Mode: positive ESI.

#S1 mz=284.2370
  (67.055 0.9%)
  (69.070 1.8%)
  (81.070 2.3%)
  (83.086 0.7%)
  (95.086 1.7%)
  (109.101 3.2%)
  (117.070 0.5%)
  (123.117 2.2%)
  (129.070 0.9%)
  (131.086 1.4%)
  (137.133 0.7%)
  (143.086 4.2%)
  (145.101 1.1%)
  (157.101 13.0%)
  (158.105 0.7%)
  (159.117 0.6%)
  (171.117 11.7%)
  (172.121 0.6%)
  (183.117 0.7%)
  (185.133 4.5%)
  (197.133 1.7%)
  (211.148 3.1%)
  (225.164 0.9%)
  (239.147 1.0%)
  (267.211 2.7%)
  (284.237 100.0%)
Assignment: The ion is C20H30N+. RT = 3.3 min.
Fragment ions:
  67.055: C5H7+
  69.070: C5H9+
  81.070: C6H9+
  83.086: C6H11+
  95.086: C7H11+
  109.101: C8H13+
  123.117: C9H15+
  129.070: C10H9+
  131.086: C10H11+
  137.133: C10H17+
  143.086: C11H11+
  145.101: C11H13+
  157.101: C12H13+
  159.117: C12H15+
  171.117: C13H15+
  183.117: C14H15+
  185.133: C14H17+ loss of C6H13N
  197.133: C15H17+ loss of C5H13N
  211.148: C16H19+ loss of C4H11N
  225.164: C17H21+ loss of C3H9N
  267.211: C20H27+ loss of NH3
  284.237: precursor

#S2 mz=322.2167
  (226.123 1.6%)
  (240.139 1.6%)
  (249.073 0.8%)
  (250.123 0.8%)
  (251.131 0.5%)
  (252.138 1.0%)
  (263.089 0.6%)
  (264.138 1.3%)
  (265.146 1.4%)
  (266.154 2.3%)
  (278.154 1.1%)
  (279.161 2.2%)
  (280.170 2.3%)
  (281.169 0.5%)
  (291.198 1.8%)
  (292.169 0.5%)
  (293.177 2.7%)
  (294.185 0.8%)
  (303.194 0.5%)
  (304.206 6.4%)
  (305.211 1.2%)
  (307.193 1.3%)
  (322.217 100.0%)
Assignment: The ion is C22H28NO+. RT = 3.3 min.
Fragment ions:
  226.123: C15H16NO+ loss of C7H12
  240.139: C16H18NO+ loss of C6H10
  250.123: C17H16NO+ loss of C5H12
  252.138: C17H18NO+ loss of C5H10
  264.138: C18H18NO+ loss of C4H10
  265.146: C18H19NO+•
  266.154: C18H20NO+ loss of C4H8
  278.154: C19H20NO+ loss of C3H8
  279.161: C19H21NO+•
  280.170: C19H22NO+ loss of C3H6
  291.198: C21H25N+•
  292.169: C20H22NO+ loss of C2H6
  293.177: C20H23NO+•
  294.185: C20H24NO+ loss of C2H4
  304.206: C22H26N+ loss of H2O
  307.193: C21H25NO+•
  322.217: precursor

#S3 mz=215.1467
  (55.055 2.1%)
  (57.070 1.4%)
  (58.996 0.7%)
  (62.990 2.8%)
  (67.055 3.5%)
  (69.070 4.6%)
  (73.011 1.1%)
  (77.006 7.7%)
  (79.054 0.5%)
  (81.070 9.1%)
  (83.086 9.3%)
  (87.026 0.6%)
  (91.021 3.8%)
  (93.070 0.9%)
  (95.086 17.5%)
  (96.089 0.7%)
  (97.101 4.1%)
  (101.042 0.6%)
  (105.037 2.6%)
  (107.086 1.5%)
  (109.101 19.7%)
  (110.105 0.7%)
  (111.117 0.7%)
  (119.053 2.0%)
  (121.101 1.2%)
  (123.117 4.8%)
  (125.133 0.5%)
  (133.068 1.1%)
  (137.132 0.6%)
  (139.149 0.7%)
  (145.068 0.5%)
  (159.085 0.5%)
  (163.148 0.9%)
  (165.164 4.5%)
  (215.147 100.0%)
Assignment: Ion C12H23OS+, likely [M+H]+ of C12H22OS; structure open. RT = 3.3 min.
Fragment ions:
  55.055: C4H7+
  57.070: C4H9+
  62.990: CH3OS+
  67.055: C5H7+
  69.070: C5H9+
  73.011: C3H5S+
  77.006: C2H5OS+
  81.070: C6H9+
  83.086: C6H11+
  91.021: C3H7OS+
  93.070: C7H9+
  95.086: C7H11+
  97.101: C7H13+
  105.037: C4H9OS+
  107.086: C8H11+
  109.101: C8H13+
  119.053: C5H11OS+ loss of C7H12
  121.101: C9H13+ loss of C3H10OS
  123.117: C9H15+ loss of C3H8OS
  133.068: C6H13OS+ loss of C6H10
  163.148: C12H19+ loss of H4OS
  165.164: C12H21+ loss of H2OS
  215.147: precursor

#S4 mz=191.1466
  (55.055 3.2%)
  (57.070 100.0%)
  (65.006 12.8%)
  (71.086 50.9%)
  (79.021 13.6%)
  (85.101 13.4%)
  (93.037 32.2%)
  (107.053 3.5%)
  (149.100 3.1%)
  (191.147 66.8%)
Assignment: Ion C10H23OS+, likely [M+H]+ of C10H22OS; structure open. RT = 3.4 min.
Fragment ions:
  57.070: C4H9+
  65.006: CH5OS+
  71.086: C5H11+
  79.021: C2H7OS+
  85.101: C6H13+
  93.037: C3H9OS+ loss of C7H14
  191.147: precursor

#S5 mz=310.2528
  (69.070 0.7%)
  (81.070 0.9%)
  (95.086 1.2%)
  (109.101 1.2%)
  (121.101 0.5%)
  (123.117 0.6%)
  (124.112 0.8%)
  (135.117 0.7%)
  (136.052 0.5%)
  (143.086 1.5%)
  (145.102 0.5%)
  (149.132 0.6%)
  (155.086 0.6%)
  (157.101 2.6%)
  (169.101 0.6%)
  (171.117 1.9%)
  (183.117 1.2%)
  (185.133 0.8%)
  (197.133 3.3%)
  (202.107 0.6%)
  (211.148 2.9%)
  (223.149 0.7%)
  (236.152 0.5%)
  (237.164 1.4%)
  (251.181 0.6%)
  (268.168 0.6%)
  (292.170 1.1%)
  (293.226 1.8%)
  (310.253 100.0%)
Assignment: Ion C22H32N+, likely [M+H]+ of C22H31N; structure open. RT = 3.5 min.
Fragment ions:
  69.070: C5H9+
  81.070: C6H9+
  95.086: C7H11+
  109.101: C8H13+
  121.101: C9H13+
  123.117: C9H15+
  124.112: C8H14N+
  135.117: C10H15+
  143.086: C11H11+
  145.102: C11H13+
  149.132: C11H17+
  155.086: C12H11+
  157.101: C12H13+
  169.101: C13H13+
  171.117: C13H15+
  183.117: C14H15+
  185.133: C14H17+
  197.133: C15H17+
  211.148: C16H19+ loss of C6H13N
  223.149: C17H19+ loss of C5H13N
  237.164: C18H21+ loss of C4H11N
  251.181: C19H23+ loss of C3H9N
  293.226: C22H29+ loss of NH3
  310.253: precursor

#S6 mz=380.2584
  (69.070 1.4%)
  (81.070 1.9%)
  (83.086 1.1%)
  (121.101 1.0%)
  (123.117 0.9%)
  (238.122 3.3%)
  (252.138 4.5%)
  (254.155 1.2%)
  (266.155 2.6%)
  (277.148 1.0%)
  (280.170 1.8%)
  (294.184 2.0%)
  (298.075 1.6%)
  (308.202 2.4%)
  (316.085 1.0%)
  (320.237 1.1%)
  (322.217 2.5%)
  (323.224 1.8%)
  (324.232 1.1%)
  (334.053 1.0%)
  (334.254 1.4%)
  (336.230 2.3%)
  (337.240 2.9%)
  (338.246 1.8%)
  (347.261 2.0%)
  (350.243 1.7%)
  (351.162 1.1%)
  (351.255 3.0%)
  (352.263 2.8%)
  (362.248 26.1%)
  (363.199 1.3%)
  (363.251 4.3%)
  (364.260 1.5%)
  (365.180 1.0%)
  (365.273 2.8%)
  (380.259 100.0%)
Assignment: Ion C25H34NO2+, likely [M+H]+ of C25H33NO2; structure open. RT = 3.6 min.
Fragment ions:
  69.070: C5H9+
  81.070: C6H9+
  83.086: C6H11+
  238.122: C16H16NO+
  252.138: C17H18NO+
  254.155: C17H20NO+
  266.155: C18H20NO+
  280.170: C19H22NO+
  294.184: C20H24NO+ loss of C5H10O
  308.202: C21H26NO+ loss of C4H8O
  320.237: C23H30N+ loss of C2H4O2
  322.217: C22H28NO+ loss of C3H6O
  324.232: C22H30NO+ loss of C3H4O
  334.254: C24H32N+ loss of CH2O2
  337.240: C23H31NO+•
  351.255: C24H33NO+•
  352.263: C24H34NO+ loss of CO
  362.248: C25H32NO+ loss of H2O
  380.259: precursor
Possible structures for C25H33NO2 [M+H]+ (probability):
  CC1(C)CC2(CCCN(CC(O)(c3ccccc3)c3ccccc3)C2)CCO1 (13%)
  other (87%)

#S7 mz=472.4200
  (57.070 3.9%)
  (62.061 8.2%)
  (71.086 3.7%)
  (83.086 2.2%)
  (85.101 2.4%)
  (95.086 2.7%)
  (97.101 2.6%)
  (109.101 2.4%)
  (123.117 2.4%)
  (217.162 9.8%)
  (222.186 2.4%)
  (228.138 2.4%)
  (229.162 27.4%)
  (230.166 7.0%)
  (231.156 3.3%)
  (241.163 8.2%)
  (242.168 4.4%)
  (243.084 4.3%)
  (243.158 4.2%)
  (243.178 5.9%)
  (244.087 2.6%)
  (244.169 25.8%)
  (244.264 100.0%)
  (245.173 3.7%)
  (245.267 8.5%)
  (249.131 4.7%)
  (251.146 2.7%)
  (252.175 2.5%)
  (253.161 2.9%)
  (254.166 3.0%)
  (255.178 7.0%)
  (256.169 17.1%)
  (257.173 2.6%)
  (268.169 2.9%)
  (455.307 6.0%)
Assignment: Unknown. RT = 3.6 min

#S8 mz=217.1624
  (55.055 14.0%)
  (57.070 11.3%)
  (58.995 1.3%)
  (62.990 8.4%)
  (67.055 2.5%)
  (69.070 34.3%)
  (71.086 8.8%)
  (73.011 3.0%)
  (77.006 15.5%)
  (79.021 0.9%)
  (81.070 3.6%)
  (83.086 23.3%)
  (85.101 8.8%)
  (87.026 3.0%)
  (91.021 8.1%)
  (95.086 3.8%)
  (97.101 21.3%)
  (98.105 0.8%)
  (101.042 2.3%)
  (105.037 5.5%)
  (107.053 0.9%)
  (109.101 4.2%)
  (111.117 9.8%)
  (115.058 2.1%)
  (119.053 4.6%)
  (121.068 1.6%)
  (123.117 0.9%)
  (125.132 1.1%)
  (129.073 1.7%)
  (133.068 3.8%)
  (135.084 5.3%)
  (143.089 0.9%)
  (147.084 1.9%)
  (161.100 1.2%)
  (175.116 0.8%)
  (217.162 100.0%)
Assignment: Ion C12H25OS+, likely [M+H]+ of C12H24OS; structure open. RT = 3.7 min.
Fragment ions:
  55.055: C4H7+
  57.070: C4H9+
  62.990: CH3OS+
  67.055: C5H7+
  69.070: C5H9+
  71.086: C5H11+
  73.011: C3H5S+
  77.006: C2H5OS+
  81.070: C6H9+
  83.086: C6H11+
  85.101: C6H13+
  87.026: C4H7S+
  91.021: C3H7OS+
  95.086: C7H11+
  97.101: C7H13+
  101.042: C5H9S+
  105.037: C4H9OS+
  109.101: C8H13+
  111.117: C8H15+
  115.058: C6H11S+
  119.053: C5H11OS+ loss of C7H14
  121.068: C5H13OS+ loss of C7H12
  129.073: C7H13S+ loss of C5H12O
  133.068: C6H13OS+ loss of C6H12
  135.084: C6H15OS+ loss of C6H10
  147.084: C7H15OS+ loss of C5H10
  217.162: precursor
Possible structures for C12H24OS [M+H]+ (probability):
  CCCCCCCCCCCC=S=O (in silico) (10%)
  other (90%)

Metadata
Source given for the study: environmental samples
MS platform: Q Exactive
Preparation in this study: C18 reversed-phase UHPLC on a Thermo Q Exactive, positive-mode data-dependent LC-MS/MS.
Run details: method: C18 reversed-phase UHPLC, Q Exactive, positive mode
Study: EMP 500 Metabolomics
